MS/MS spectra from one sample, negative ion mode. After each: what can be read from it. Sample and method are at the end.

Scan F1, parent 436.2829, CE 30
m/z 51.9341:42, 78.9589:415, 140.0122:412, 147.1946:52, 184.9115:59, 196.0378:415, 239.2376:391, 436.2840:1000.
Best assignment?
The ion is C21H43NO6P-. It comes off at 449 s.
Fragment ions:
- 436.2840 C21H43NO6P- (precursor)
- 239.2376 C16H31O- loss of C5H12NO5P
- 196.0378 C5H11NO5P-
- 140.0122 C2H7NO4P-
- 78.9589 O3P-

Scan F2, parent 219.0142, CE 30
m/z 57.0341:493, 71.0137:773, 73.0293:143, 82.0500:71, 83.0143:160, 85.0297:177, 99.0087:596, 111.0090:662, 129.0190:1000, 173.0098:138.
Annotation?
The ion is C7H7O8-. It comes off at 447 s.
Fragment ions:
- 173.0098 C6H5O6- loss of CH2O2
- 129.0190 C5H5O4- loss of C2H2O4
- 111.0090 C5H3O3- loss of C2H4O5
- 99.0087 C4H3O3- loss of C3H4O5
- 85.0297 C4H5O2- loss of C3H2O6
- 83.0143 C4H3O2- loss of C3H4O6
- 73.0293 C3H5O2- loss of C4H2O6
- 71.0137 C3H3O2- loss of C4H4O6
- 57.0341 C3H5O- loss of C4H2O7

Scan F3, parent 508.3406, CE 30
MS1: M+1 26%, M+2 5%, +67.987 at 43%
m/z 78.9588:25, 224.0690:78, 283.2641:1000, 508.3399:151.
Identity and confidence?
The ion is C25H51NO7P-. It comes off at 443 s.
Fragment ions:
- 508.3399 C25H51NO7P- (precursor)
- 283.2641 C18H35O2-
- 224.0690 C7H15NO5P-

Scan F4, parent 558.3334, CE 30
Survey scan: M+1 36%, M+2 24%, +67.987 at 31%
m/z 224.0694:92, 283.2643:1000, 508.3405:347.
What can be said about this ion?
The ion is C26H54ClNO7P-. It comes off at 442 s.
Fragment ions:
- 283.2643 C18H35O2-

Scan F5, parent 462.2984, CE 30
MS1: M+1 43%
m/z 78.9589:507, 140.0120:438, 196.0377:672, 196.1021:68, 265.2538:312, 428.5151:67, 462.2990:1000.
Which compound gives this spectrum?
The ion is C23H45NO6P-. It comes off at 448 s.
Fragment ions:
- 462.2990 C23H45NO6P- (precursor)
- 265.2538 C18H33O- loss of C5H12NO5P
- 196.0377 C5H11NO5P-
- 140.0120 C2H7NO4P-
- 78.9589 O3P-

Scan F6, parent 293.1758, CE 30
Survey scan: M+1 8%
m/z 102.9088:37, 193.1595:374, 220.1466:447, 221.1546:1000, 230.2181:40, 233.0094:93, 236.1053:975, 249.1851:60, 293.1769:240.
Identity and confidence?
The ion is C17H25O4-. Class: Prenol lipids. It comes off at 457 s.
Fragment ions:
- 293.1769 C17H25O4- (precursor)
- 249.1851 C16H25O2- loss of CO2
- 236.1053 C13H16O4-•
- 221.1546 C14H21O2- loss of C3H4O2
- 220.1466 C14H20O2-•
- 193.1595 C13H21O- loss of C4H4O3

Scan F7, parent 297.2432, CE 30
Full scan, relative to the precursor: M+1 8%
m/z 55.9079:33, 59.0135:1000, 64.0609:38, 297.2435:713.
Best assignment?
The ion is C18H33O3-. Possibly formed in the source. It comes off at 452 s.
Fragment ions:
- 297.2435 C18H33O3- (precursor)
- 59.0135 C2H3O2-

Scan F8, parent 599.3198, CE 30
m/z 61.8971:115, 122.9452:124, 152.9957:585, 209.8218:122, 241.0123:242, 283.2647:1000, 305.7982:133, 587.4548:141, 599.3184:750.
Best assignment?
Fragments are those of a lysophosphatidylinositol. Mass fits LPI 18:0, C27H53O12P, as [M-H]-. It comes off at 450 s.
Fragment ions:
- 599.3184 C27H52O12P- (precursor)
- 283.2647 C18H35O2-
- 241.0123 C6H10O8P-
- 152.9957 C3H6O5P-

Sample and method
Acquired on: Thermo Q Exactive Orbitrap
Run type: pooled QC
Method: negative mode
Sample: material: Heart; chromatography: Reversed phase; Imtakt Cadenza CD-C18 (150 x 2.1mm, 3um); sample source: Heart; treatment: High Fat Diet
Dataset: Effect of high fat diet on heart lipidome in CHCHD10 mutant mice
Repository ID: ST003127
